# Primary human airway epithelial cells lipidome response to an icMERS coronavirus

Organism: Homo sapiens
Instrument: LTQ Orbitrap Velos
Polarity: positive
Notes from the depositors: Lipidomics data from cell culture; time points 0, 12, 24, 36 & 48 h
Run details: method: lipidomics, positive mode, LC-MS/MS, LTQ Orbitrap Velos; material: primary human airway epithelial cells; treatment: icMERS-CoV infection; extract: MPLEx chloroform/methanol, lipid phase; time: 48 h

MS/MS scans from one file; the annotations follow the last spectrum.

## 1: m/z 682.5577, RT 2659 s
strong (>30%): 264.267 [C18H34N+]
medium (5-30%): 252.267 [C17H34N+] 282.277 [C18H36NO+]
weak (<5%): 256.262 504.512 520.505
## 2: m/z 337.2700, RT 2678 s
strong (>30%): 337.272 [C21H37O3+ precursor]
medium (5-30%): 95.085 [C7H11+] 97.101 [C7H13+] 109.101 [C8H13+] 123.116 [C9H15+]
weak (<5%): 121.101 [C9H13+] 133.101 [C10H13+] 137.132 [C10H17+] 245.225 [C18H29+ (loss of C3H8O3)] 263.235 [C18H31O+ (loss of C3H6O2)]
## 3: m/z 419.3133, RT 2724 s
strong (>30%): 149.022 [C8H5O3+]
medium (5-30%): 117.069 [C9H9+] 149.059 [C9H9O2+]
weak (<5%): 91.054 95.085 97.100 109.100 123.116 166.086

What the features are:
1 (682.5577): Likely formula C40H77NO8 ([M+H-H2O]+, ion C40H76NO7+). Class: Sphingolipids. Confidence 0.99.
2 (337.2700): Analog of FA 18:2 ethyl ester; mass difference +27.9949, +CO. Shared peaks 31, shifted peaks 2. So [M+H]+ of C21H36O3. The formula is firmer than the structure.
3 (419.3133): Likely formula C26H42O4 ([M+H]+, ion C26H43O4+).
